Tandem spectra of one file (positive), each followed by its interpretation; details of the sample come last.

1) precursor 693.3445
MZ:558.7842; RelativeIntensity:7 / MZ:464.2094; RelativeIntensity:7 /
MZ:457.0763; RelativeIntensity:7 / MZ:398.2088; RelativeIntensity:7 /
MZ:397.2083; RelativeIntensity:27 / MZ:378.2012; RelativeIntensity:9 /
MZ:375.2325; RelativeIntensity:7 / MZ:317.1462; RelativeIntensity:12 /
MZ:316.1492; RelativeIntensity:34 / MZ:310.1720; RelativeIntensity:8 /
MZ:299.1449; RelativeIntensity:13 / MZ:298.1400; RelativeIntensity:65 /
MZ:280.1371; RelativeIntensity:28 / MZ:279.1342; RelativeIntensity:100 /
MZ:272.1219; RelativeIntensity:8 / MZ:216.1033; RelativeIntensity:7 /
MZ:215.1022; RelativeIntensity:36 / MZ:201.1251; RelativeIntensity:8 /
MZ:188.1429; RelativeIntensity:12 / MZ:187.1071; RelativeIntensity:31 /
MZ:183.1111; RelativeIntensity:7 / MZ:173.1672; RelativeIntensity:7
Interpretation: Ion C32H49N6O11+, likely [M+H]+ of C32H48N6O11; structure open. Estimated probability 0.94. Retention 231 s.
Fragment ions: 464.2094: C20H34NO11+; 310.1720: C10H24N5O6+; 298.1400: C13H20N3O5+; 201.1251: C9H17N2O3+; 188.1429: C13H18N+; 187.1071: C8H15N2O3+; 173.1672: C9H21N2O+
Chance of each structure for C32H48N6O11 [M+H]+: 20% CC(C)C(NC(=O)C(N)CC(=O)O)C(=O)NC(C(=O)NC(C(=O)N1CCCC1C(=O)NC(Cc1ccc(O)cc1)C(=O)O)C(C)C)C(C)O (in silico); 80% none of these

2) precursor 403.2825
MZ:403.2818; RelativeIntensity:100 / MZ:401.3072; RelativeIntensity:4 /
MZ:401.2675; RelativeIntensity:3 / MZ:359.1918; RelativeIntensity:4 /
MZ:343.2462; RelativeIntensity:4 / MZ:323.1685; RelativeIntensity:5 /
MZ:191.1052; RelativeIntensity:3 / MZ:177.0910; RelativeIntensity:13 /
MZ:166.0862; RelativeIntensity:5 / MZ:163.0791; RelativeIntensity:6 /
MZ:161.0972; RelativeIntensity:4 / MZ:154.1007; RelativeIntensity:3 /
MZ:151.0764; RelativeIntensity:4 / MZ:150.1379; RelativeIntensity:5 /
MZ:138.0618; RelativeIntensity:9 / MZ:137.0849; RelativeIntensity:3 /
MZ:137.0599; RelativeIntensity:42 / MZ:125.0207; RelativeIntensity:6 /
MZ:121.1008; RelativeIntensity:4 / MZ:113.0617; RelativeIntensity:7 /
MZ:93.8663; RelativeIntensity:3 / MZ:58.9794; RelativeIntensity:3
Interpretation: Unknown. Retention 745 s.

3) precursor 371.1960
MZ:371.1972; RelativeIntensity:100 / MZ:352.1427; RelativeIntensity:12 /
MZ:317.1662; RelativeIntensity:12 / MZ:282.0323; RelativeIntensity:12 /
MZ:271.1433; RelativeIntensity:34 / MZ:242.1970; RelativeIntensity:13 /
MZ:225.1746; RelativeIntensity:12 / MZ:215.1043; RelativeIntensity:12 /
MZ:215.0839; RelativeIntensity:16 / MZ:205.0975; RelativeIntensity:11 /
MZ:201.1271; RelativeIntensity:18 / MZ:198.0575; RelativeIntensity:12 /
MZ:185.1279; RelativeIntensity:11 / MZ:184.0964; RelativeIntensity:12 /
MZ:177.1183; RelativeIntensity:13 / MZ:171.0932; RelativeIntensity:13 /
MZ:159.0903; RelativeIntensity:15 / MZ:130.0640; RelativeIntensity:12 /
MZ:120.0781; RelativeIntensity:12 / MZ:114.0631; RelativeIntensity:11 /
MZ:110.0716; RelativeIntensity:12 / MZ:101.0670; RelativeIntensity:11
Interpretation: No annotation. Retention 266 s.

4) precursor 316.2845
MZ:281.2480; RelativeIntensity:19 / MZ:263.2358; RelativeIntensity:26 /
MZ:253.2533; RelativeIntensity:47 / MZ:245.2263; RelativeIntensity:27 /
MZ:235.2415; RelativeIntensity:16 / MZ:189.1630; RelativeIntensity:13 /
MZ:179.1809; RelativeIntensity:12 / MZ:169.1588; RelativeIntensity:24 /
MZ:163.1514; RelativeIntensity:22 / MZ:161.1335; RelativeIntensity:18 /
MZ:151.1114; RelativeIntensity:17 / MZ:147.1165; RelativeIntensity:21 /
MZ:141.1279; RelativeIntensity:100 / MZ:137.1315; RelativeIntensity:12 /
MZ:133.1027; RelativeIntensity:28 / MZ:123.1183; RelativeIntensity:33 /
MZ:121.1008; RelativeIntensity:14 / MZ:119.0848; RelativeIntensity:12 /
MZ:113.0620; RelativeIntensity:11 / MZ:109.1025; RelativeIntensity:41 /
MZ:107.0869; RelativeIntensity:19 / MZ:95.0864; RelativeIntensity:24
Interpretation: Ion C18H38NO3+, likely [M+NH4]+ of C18H34O3; structure open. Likely class: Fatty Acyls. Estimated probability 0.96. Retention 646 s.
Fragment ions: 281.2480: C18H33O2+ (loss of H2O + NH3); 263.2358: C18H31O+ (loss of 2 H2O + NH3); 253.2533: C17H33O+ (loss of CH5NO2); 245.2263: C18H29+ (loss of H9NO3); 235.2415: C17H31+ (loss of CH7NO3); 169.1588: C11H21O+; 161.1335: C12H17+; 151.1114: C10H15O+; 147.1165: C11H15+; 141.1279: C9H17O+; 137.1315: C10H17+; 133.1027: C10H13+; 123.1183: C9H15+; 121.1008: C9H13+; 119.0848: C9H11+; 109.1025: C8H13+; 107.0869: C8H11+; 95.0864: C7H11+
Chance of each structure for C18H34O3 [M+NH4]+: 48% 10-Oxooctadecanoic acid, CCCCCCCCC(=O)CCCCCCCCC(=O)O; 3% 9-Oxooctadecanoic acid, CCCCCCCCCC(=O)CCCCCCCC(=O)O; 49% none of these

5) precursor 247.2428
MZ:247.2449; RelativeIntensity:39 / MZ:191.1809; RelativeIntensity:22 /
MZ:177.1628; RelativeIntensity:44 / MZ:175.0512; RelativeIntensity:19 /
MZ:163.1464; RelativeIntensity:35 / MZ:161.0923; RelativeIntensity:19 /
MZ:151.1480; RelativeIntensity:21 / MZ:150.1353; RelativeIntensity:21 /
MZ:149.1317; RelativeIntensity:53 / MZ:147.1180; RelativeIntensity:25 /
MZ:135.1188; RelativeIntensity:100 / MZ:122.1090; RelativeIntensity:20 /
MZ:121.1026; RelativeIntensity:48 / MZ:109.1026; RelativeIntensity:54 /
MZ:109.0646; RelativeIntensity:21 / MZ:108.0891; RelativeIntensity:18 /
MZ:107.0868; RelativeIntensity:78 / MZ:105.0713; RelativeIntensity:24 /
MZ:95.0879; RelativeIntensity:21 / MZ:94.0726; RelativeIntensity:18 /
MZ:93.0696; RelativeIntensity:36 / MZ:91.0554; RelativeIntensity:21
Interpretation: The ion is C18H31+. Estimated probability 1.00. Retention 619 s.
Fragment ions: 247.2449: precursor; 191.1809: C14H23+ (loss of C4H8); 177.1628: C13H21+ (loss of C5H10); 151.1480: C11H19+ (loss of C7H12); 149.1317: C11H17+ (loss of C7H14); 147.1180: C11H15+; 135.1188: C10H15+; 121.1026: C9H13+; 109.1026: C8H13+; 107.0868: C8H11+; 105.0713: C8H9+; 93.0696: C7H9+; 91.0554: C7H7+

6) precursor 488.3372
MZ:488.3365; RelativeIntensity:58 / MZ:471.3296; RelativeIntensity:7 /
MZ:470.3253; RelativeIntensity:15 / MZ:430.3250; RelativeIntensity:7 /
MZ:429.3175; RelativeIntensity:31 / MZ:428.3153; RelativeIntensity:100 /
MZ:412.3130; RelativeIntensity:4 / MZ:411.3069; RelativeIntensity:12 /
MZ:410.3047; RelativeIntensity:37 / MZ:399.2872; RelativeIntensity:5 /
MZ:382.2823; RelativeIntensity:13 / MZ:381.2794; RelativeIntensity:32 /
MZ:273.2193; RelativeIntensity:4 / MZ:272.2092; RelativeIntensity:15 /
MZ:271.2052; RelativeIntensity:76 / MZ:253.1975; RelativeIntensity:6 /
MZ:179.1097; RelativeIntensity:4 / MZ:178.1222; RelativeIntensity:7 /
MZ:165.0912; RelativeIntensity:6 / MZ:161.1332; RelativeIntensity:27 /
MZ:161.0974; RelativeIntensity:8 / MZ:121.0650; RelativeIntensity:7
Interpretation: Ion C29H46NO5+, likely [M+H]+ of C29H45NO5; structure open. Likely class: Steroids and steroid derivatives. Estimated probability 0.97. Retention 390 s.
Fragment ions: 488.3365: precursor; 470.3253: C29H44NO4+ (loss of H2O); 428.3153: C27H42NO3+ (loss of C2H4O2); 410.3047: C27H40NO2+ (loss of C2H6O3); 399.2872: C26H39O3+ (loss of C3H7NO2); 381.2794: C26H37O2+; 271.2052: C19H27O+; 253.1975: C19H25+; 178.1222: C11H16NO+; 165.0912: C10H13O2+; 161.1332: C12H17+; 161.0974: C11H13O+; 121.0650: C8H9O+

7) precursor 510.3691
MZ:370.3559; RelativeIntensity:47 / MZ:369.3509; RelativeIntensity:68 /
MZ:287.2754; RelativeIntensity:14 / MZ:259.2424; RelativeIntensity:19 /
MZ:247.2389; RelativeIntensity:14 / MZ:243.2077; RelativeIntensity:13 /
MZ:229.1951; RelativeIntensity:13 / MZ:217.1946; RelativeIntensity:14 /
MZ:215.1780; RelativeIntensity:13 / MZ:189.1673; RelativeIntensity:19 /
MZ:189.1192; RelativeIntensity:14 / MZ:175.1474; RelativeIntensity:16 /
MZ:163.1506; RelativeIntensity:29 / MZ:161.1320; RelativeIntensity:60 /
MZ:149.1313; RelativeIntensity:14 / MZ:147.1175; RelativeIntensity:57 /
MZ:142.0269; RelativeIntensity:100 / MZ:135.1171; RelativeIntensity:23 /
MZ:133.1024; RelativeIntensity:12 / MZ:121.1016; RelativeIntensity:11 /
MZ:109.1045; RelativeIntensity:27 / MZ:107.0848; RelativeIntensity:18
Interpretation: [M+H]+ of C29H52NO4P; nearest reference CC(C)CCCC(C)C1CCC2C3CC=C4CC(OP(=O)(O)OCCN)CCC4(C)C3CCC12C, or a close isomer. Retention 661 s.
Fragment ions: 369.3509: C27H45+; 287.2754: C21H35+; 259.2424: C19H31+; 229.1951: C17H25+; 217.1946: C16H25+; 215.1780: C16H23+; 175.1474: C13H19+; 161.1320: C12H17+; 149.1313: C11H17+; 147.1175: C11H15+; 142.0269: C2H9NO4P+; 135.1171: C10H15+; 133.1024: C10H13+; 121.1016: C9H13+; 107.0848: C8H11+

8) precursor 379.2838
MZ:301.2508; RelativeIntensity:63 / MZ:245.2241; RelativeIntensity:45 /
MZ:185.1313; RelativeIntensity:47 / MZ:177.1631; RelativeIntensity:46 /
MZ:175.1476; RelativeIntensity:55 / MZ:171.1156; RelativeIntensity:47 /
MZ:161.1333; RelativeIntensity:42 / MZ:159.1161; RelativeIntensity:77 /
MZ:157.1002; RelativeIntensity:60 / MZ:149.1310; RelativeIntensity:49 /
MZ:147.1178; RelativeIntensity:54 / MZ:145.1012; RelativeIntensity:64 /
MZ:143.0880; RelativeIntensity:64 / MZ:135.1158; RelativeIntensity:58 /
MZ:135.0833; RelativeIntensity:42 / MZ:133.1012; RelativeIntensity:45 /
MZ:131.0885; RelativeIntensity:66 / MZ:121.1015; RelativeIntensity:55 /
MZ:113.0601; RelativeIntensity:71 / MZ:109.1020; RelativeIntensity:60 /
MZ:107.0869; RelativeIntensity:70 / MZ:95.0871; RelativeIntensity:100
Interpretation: Ion C23H39O4+, likely [M+H]+ of C23H38O4; structure open. Estimated probability 0.75. Retention 572 s.
Fragment ions: 301.2508: C21H33O+ (loss of C2H6O3); 245.2241: C18H29+; 185.1313: C14H17+; 177.1631: C13H21+; 175.1476: C13H19+; 171.1156: C13H15+; 161.1333: C12H17+; 159.1161: C12H15+; 157.1002: C12H13+; 149.1310: C11H17+; 147.1178: C11H15+; 145.1012: C11H13+; 135.1158: C10H15+; 133.1012: C10H13+; 121.1015: C9H13+; 113.0601: C6H9O2+; 109.1020: C8H13+; 107.0869: C8H11+; 95.0871: C7H11+

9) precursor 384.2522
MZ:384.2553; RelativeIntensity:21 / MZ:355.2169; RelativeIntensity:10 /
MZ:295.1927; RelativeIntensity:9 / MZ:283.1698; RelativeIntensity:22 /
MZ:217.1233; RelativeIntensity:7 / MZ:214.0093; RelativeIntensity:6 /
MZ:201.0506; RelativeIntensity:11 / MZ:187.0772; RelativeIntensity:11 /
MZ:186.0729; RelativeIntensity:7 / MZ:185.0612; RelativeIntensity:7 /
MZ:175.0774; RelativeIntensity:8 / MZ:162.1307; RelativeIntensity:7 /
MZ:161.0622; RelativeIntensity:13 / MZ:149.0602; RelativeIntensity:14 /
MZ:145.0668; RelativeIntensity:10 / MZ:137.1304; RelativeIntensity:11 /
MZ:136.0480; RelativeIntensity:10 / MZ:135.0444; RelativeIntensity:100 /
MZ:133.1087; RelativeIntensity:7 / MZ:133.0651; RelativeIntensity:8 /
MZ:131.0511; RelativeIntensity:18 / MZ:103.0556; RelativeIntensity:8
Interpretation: The ion is C24H34NO3+. Likely class: Benzodioxoles. Estimated probability 1.00. Retention 661 s.
Fragment ions: 384.2553: precursor; 283.1698: C19H23O2+; 217.1233: C14H17O2+; 187.0772: C12H11O2+; 185.0612: C12H9O2+; 175.0774: C11H11O2+; 149.0602: C9H9O2+; 145.0668: C10H9O+; 135.0444: C8H7O2+; 133.0651: C9H9O+; 131.0511: C9H7O+; 103.0556: C8H7+

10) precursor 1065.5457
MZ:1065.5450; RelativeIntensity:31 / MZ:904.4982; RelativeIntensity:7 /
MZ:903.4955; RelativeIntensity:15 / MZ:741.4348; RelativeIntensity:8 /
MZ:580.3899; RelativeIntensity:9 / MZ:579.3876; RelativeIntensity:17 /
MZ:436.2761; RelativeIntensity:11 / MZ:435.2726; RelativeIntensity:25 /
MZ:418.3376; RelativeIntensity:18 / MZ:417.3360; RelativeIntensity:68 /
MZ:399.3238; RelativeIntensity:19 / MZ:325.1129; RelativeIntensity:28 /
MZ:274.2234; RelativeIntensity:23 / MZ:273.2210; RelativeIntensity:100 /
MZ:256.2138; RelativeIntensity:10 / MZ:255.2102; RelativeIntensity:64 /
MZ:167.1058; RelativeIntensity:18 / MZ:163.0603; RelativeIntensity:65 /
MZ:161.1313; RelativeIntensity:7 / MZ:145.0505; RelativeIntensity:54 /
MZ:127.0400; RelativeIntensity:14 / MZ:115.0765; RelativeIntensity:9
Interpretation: The ion is C51H85O23+. Estimated probability 1.00. Retention 317 s.
Fragment ions: 1065.5450: precursor; 903.4955: C45H75O18+; 417.3360: C27H45O3+; 399.3238: C27H43O2+; 325.1129: C12H21O10+; 273.2210: C19H29O+; 255.2102: C19H27+; 167.1058: C10H15O2+; 163.0603: C6H11O5+; 161.1313: C12H17+; 145.0505: C6H9O4+; 127.0400: C6H7O3+; 115.0765: C6H11O2+

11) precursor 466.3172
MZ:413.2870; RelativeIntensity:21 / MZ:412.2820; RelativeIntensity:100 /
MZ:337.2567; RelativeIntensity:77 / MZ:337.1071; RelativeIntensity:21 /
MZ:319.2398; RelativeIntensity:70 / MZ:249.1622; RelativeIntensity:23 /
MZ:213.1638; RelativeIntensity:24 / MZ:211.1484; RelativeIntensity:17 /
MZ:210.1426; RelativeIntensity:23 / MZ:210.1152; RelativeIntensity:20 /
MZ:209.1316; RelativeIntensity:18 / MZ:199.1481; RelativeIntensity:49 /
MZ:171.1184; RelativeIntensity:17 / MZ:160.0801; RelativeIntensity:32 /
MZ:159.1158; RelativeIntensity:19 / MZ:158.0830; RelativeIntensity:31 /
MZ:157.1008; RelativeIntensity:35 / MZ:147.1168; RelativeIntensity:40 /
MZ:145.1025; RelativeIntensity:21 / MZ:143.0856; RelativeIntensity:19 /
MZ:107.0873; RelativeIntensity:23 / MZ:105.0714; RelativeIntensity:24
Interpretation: glycocholic acid, CC(CCC(=O)NCC(=O)O)C1CCC2C3C(O)CC4CC(O)CCC4(C)C3CC(O)C12C or a close isomer (C26H43NO6, [M+H]+). Likely class: Steroids and steroid derivatives. Estimated probability 0.98. Retention 387 s.
Fragment ions: 319.2398: C24H31+; 249.1622: C19H21+; 213.1638: C16H21+; 211.1484: C16H19+; 210.1152: C11H16NO3+; 209.1316: C16H17+; 199.1481: C15H19+; 171.1184: C13H15+; 159.1158: C12H15+; 158.0830: C7H12NO3+; 157.1008: C12H13+; 147.1168: C11H15+; 145.1025: C11H13+; 143.0856: C11H11+; 107.0873: C8H11+; 105.0714: C8H9+
Chance of each structure for C26H43NO6 [M+H]+: 48% glycocholic acid, CC(CCC(=O)NCC(=O)O)C1CCC2C3C(O)CC4CC(O)CCC4(C)C3CC(O)C12C; 6% CC(CCC(=O)NCC(=O)O)C1CCC2C3(O)CCC4CC(O)CCC4(C)C3CC(O)C12C; 4% CC(CCC(=O)O)C1CCC2C3C(O)CC4CC(O)CC(C(=O)CN)C4(C)C3CC(O)C12C; 42% none of these

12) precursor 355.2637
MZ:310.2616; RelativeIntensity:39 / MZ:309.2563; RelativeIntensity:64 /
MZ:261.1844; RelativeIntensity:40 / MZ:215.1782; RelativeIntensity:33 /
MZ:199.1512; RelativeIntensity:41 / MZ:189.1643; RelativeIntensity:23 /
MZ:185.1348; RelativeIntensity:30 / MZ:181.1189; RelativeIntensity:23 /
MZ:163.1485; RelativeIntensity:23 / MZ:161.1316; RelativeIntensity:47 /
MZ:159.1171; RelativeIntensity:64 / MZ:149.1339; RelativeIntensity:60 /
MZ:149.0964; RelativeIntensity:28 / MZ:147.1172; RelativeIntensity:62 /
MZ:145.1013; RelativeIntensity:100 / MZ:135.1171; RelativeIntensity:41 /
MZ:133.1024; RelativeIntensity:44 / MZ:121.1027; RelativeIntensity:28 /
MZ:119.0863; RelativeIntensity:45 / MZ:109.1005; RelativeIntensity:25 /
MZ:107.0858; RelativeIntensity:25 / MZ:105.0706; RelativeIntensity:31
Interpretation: The ion is C24H35O2+. Possibly formed in the source. Estimated probability 1.00. Retention 473 s.
Fragment ions: 309.2563: C23H33+ (loss of CH2O2); 261.1844: C17H25O2+ (loss of C7H10); 215.1782: C16H23+; 189.1643: C14H21+; 185.1348: C14H17+; 163.1485: C12H19+; 161.1316: C12H17+; 159.1171: C12H15+; 149.1339: C11H17+; 149.0964: C10H13O+; 147.1172: C11H15+; 145.1013: C11H13+; 135.1171: C10H15+; 133.1024: C10H13+; 121.1027: C9H13+; 119.0863: C9H11+; 109.1005: C8H13+; 107.0858: C8H11+; 105.0706: C8H9+

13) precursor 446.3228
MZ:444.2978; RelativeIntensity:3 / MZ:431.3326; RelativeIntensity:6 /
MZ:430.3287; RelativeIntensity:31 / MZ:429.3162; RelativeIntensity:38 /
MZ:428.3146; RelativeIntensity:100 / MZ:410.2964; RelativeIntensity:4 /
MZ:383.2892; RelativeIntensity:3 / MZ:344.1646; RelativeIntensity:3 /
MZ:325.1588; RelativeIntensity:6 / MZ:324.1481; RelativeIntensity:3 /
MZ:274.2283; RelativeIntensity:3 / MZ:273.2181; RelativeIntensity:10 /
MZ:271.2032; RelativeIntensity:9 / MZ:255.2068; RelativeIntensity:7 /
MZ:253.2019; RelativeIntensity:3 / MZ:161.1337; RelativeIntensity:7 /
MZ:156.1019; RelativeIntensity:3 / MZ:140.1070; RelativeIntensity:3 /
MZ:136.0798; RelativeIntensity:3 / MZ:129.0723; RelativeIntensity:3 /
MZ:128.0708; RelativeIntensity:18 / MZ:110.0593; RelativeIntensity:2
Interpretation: The ion is C27H44NO4+. Likely class: Steroids and steroid derivatives. Estimated probability 1.00. Retention 340 s.
Fragment ions: 428.3146: C27H42NO3+ (loss of H2O); 271.2032: C19H27O+; 161.1337: C12H17+; 128.0708: C6H10NO2+

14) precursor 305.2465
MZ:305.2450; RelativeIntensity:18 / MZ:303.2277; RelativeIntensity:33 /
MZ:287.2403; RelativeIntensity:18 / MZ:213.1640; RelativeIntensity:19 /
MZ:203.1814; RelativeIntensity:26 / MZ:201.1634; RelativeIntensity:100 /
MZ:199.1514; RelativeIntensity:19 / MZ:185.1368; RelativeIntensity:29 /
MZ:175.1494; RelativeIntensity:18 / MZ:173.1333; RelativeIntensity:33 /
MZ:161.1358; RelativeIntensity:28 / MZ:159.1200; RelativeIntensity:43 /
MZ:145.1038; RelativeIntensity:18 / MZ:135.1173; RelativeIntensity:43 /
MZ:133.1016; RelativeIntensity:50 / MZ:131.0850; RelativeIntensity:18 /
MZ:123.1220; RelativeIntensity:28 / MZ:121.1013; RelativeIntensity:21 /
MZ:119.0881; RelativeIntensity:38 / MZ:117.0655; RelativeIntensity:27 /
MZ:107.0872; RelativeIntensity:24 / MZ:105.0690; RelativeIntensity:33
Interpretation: The ion is C20H33O2+. Estimated probability 0.98. Retention 661 s.
Fragment ions: 305.2450: precursor; 287.2403: C20H31O+ (loss of H2O); 203.1814: C15H23+; 201.1634: C15H21+; 175.1494: C13H19+; 173.1333: C13H17+; 135.1173: C10H15+; 133.1016: C10H13+; 131.0850: C10H11+; 121.1013: C9H13+; 107.0872: C8H11+; 105.0690: C8H9+

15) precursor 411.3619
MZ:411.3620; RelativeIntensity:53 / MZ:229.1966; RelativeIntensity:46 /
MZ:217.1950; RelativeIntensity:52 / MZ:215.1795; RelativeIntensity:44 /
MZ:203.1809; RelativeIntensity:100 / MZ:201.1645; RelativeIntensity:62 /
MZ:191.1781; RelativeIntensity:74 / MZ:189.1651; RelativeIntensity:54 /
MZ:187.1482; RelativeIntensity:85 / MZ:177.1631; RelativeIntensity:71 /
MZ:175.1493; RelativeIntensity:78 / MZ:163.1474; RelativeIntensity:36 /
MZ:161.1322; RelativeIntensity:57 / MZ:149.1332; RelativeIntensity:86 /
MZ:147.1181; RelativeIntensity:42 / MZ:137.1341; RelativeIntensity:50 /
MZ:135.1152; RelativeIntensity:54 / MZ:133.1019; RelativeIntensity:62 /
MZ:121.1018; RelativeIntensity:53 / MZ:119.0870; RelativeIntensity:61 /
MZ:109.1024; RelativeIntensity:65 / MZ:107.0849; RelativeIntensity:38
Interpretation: Ion C29H47O+, likely [M+H]+ of C29H46O; structure open. Estimated probability 0.81. Retention 716 s.
Fragment ions: 411.3620: precursor; 229.1966: C17H25+; 217.1950: C16H25+; 215.1795: C16H23+; 203.1809: C15H23+; 201.1645: C15H21+; 191.1781: C14H23+; 189.1651: C14H21+; 187.1482: C14H19+; 177.1631: C13H21+; 175.1493: C13H19+; 163.1474: C12H19+; 161.1322: C12H17+; 149.1332: C11H17+; 147.1181: C11H15+; 137.1341: C10H17+; 133.1019: C10H13+; 121.1018: C9H13+; 119.0870: C9H11+; 109.1024: C8H13+; 107.0849: C8H11+
Chance of each structure for C29H46O [M+H]+: 29% CC1(C)CCC2CCC3(C)C(=CCC4C5(C)CCC(=O)C(C)(C)C5CCC43C)C2C1; 3% CC1CCC2(C)CCC3(C)C(=CCC4C5(C)CCC(=O)C(C)C5CCC43C)C2C1C; 68% none of these

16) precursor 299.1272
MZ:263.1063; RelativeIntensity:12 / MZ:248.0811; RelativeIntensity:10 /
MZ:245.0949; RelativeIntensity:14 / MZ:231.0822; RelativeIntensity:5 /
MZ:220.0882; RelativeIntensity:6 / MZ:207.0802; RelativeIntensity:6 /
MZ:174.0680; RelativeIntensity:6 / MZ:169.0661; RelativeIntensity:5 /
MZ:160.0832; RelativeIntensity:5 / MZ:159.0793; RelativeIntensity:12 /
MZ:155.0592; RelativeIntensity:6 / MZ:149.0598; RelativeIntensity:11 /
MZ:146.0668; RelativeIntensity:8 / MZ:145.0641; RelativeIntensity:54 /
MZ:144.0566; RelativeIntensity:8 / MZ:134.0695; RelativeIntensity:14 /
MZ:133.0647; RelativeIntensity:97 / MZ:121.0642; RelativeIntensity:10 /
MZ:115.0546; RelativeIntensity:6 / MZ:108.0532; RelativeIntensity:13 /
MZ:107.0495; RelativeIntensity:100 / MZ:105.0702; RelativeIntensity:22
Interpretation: C18H18O4, [M+H]+: Enterolactone or an isomer (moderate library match). O=C1OCC(Cc2cccc(O)c2)C1Cc1cccc(O)c1. (Lignans, neolignans and related compounds > Furanoid lignans). Retention 361 s.
Fragment ions: 245.0949: C18H13O+ (loss of 3 H2O); 231.0822: C17H11O+ (loss of CH8O3); 159.0793: C11H11O+; 149.0598: C9H9O2+; 145.0641: C10H9O+; 133.0647: C9H9O+; 121.0642: C8H9O+; 115.0546: C9H7+; 107.0495: C7H7O+; 105.0702: C8H9+

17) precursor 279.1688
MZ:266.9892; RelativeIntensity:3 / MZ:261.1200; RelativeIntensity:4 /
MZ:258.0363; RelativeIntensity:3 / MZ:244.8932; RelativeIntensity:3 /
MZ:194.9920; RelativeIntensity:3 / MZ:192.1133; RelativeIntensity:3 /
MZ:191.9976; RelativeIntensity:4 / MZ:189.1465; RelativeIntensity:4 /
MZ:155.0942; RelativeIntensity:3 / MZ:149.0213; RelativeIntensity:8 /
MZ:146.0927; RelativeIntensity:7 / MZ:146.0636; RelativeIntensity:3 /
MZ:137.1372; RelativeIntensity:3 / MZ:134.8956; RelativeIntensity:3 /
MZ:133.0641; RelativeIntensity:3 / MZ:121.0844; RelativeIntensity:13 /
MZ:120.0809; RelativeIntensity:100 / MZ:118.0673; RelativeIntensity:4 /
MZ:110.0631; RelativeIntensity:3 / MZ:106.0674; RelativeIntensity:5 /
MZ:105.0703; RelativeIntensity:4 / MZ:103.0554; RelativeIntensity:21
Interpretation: Ion C15H23N2O3+, likely [M+H]+ of C15H22N2O3; structure open. Likely class: Carboxylic acids and derivatives. Estimated probability 0.91. Retention 179 s.
Fragment ions: 120.0809: C8H10N+; 118.0673: C8H8N+; 105.0703: C8H9+; 103.0554: C8H7+

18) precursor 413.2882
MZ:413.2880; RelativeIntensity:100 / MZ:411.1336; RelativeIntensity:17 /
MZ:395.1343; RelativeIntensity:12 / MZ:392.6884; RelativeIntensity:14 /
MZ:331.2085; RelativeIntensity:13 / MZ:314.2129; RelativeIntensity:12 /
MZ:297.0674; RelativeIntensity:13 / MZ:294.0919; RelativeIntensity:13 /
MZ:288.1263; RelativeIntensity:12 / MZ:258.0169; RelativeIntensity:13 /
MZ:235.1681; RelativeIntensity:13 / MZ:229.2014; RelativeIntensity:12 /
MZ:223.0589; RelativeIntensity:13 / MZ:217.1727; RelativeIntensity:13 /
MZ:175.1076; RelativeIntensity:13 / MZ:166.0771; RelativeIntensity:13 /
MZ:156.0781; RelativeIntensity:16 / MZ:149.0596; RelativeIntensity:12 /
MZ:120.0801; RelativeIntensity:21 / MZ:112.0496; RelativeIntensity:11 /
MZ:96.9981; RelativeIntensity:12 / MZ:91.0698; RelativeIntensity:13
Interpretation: Unknown. Retention 337 s.

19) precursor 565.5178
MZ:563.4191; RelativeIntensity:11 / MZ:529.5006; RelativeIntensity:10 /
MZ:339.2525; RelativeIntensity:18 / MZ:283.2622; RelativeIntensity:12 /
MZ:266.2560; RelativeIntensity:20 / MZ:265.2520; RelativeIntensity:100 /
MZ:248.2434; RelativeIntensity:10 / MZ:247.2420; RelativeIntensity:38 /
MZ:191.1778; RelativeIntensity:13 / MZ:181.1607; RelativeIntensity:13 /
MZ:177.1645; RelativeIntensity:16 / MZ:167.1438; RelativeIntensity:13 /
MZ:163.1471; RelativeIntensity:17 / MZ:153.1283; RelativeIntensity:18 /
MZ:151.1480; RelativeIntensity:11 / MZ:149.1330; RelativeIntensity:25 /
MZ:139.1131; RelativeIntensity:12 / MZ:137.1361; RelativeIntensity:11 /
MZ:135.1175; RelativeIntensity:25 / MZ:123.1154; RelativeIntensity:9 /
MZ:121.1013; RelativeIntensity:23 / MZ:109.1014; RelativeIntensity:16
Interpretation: The ion is C36H69O4+. Likely class: Fatty Acyls. Estimated probability 1.00. Retention 762 s.
Fragment ions: 529.5006: C36H65O2+ (loss of 2 H2O); 339.2525: C20H35O4+; 283.2622: C18H35O2+; 265.2520: C18H33O+; 247.2420: C18H31+; 191.1778: C14H23+; 181.1607: C12H21O+; 177.1645: C13H21+; 167.1438: C11H19O+; 163.1471: C12H19+; 153.1283: C10H17O+; 151.1480: C11H19+; 149.1330: C11H17+; 139.1131: C9H15O+; 135.1175: C10H15+; 123.1154: C9H15+; 121.1013: C9H13+; 109.1014: C8H13+

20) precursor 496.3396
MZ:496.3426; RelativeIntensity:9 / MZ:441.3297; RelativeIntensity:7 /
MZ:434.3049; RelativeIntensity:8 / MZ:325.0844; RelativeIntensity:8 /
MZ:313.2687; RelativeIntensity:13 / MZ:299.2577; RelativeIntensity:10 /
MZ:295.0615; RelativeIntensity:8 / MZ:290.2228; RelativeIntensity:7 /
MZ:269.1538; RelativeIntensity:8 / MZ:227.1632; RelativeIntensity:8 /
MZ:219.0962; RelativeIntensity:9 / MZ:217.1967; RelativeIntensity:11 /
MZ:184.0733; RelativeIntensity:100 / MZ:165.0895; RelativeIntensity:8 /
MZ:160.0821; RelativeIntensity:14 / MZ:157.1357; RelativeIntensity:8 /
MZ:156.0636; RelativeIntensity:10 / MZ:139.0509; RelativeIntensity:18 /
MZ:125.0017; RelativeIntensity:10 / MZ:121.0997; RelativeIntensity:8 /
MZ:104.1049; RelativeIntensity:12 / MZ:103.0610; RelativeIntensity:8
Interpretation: The ion is C24H51NO7P+. Likely class: Glycerophospholipids. Estimated probability 0.97. Retention 541 s.
Fragment ions: 496.3426: precursor; 441.3297: C22H50O6P+ (loss of C2HNO); 434.3049: C22H45NO5P+ (loss of C2H6O2); 299.2577: C18H35O3+; 227.1632: C13H23O3+; 217.1967: C16H25+; 184.0733: C5H15NO4P+; 165.0895: C10H13O2+; 139.0509: C4H12O3P+; 125.0017: C2H6O4P+; 121.0997: C9H13+

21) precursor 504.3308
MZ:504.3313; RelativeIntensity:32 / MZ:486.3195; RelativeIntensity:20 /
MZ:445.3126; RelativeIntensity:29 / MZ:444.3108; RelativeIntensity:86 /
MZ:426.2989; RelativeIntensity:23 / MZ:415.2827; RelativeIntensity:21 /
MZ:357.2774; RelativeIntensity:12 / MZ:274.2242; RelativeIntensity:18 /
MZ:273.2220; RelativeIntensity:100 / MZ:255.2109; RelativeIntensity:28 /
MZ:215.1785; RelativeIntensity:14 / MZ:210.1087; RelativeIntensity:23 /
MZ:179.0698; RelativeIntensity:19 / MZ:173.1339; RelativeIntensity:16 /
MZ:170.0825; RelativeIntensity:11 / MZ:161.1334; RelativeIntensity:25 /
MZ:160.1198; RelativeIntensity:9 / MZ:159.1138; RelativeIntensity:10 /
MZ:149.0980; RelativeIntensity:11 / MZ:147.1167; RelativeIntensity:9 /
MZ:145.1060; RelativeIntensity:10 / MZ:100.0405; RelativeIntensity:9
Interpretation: Ion C29H46NO6+, likely [M+H]+ of C29H45NO6; structure open. Likely class: Steroids and steroid derivatives. Estimated probability 0.93. Retention 383 s.
Fragment ions: 504.3313: precursor; 486.3195: C29H44NO5+ (loss of H2O); 444.3108: C27H42NO4+ (loss of C2H4O2); 426.2989: C27H40NO3+ (loss of C2H6O3); 415.2827: C26H39O4+ (loss of C3H7NO2); 357.2774: C24H37O2+; 273.2220: C19H29O+; 255.2109: C19H27+; 215.1785: C16H23+; 179.0698: C10H11O3+; 173.1339: C13H17+; 170.0825: C8H12NO3+; 161.1334: C12H17+; 149.0980: C10H13O+; 147.1167: C11H15+; 100.0405: C4H6NO2+
Chance of each structure for C29H45NO6 [M+H]+: 11% CC(=O)OC1CC(C(=O)O)CNC12OC1CC3C4CCC5CC(O)CCC5(C)C4CCC3(C)C1C2C (in silico); 89% none of these

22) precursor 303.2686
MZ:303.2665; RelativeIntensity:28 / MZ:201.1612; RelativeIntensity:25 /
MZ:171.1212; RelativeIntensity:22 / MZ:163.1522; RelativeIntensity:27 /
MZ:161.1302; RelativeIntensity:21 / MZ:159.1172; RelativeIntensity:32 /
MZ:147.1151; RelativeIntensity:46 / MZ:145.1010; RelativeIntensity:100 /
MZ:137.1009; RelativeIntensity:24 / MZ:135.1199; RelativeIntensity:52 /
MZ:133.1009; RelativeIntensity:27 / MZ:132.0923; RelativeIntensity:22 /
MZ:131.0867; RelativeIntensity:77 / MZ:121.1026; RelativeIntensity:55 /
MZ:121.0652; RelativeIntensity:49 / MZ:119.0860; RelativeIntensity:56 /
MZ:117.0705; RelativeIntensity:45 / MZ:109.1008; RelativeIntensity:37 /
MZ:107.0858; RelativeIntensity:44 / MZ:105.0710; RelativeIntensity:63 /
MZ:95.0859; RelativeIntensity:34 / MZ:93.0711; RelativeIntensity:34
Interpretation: The ion is C21H35O+. Estimated probability 0.99. Retention 715 s.
Fragment ions: 303.2665: precursor; 159.1172: C12H15+; 145.1010: C11H13+; 133.1009: C10H13+; 131.0867: C10H11+; 121.1026: C9H13+; 121.0652: C8H9O+; 119.0860: C9H11+; 117.0705: C9H9+; 109.1008: C8H13+; 107.0858: C8H11+; 105.0710: C8H9+; 95.0859: C7H11+; 93.0711: C7H9+

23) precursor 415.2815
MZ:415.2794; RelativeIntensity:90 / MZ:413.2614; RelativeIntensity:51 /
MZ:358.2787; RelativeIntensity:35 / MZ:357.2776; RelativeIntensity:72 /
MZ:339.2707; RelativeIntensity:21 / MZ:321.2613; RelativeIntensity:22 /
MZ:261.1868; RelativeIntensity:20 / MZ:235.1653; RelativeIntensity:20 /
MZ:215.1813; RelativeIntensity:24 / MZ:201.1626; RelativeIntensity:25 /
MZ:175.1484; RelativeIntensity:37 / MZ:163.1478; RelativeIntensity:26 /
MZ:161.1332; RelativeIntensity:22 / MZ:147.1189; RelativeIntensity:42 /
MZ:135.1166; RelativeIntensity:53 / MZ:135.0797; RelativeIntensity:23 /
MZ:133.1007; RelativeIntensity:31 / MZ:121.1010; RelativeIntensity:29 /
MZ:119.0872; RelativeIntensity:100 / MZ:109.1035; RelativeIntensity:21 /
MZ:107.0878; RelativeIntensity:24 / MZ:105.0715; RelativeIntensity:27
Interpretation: The ion is C24H40NaO4+. Likely class: Steroids and steroid derivatives. Estimated probability 0.95. Retention 467 s.
Fragment ions: 415.2794: precursor; 339.2707: C24H35O+ (loss of H5NaO3); 321.2613: C24H33+ (loss of H7NaO4); 261.1868: C17H25O2+; 235.1653: C13H24NaO2+; 215.1813: C16H23+; 175.1484: C13H19+; 161.1332: C12H17+; 147.1189: C11H15+; 121.1010: C9H13+; 119.0872: C9H11+; 105.0715: C8H9+

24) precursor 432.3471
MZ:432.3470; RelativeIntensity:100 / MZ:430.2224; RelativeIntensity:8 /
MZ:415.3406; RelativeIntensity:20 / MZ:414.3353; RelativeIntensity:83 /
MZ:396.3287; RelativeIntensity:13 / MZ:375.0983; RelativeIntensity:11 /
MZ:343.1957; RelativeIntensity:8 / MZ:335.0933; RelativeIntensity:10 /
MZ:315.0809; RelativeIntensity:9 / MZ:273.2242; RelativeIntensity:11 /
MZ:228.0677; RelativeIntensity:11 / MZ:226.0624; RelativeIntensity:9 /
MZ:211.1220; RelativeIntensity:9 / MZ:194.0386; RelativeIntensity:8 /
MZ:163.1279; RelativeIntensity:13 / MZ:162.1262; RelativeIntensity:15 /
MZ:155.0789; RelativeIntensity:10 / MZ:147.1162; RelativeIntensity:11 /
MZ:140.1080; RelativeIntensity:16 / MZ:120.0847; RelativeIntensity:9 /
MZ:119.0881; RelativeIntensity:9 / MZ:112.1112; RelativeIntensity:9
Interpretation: Tentative composition C27H46NO3+. Estimated probability 0.82. Retention 282 s.
Fragment ions: 432.3470: precursor; 414.3353: C27H44NO2+ (loss of H2O); 396.3287: C27H42NO+ (loss of 2 H2O); 273.2242: C19H29O+; 147.1162: C11H15+; 140.1080: C8H14NO+; 112.1112: C7H14N+

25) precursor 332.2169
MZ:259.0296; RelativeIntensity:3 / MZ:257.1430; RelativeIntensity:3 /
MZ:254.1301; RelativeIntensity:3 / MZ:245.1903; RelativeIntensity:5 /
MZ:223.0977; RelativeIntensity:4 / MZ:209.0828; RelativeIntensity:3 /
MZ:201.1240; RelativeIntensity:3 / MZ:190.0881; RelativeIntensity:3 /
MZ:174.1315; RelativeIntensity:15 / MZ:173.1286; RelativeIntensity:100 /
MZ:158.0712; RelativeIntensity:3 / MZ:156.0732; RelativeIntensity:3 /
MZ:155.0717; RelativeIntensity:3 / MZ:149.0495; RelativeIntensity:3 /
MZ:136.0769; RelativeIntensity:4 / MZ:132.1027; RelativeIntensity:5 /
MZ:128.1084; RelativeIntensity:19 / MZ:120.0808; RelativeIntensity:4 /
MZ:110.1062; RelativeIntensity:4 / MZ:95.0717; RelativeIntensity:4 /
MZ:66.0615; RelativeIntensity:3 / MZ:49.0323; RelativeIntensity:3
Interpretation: Ion C15H30N3O5+, likely [M+H]+ of C15H29N3O5; structure open. Likely class: Carboxylic acids and derivatives. Estimated probability 0.93. Retention 204 s.
Fragment ions: 173.1286: C8H17N2O2+; 136.0769: C8H10NO+; 132.1027: C6H14NO2+; 128.1084: C7H14NO+

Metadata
Species: Homo sapiens
MS platform: maXis
Study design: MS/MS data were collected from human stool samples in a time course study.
Method: maXis instrument, MS/MS
Material: stool
Data set: Human Stool Study from Human Stool
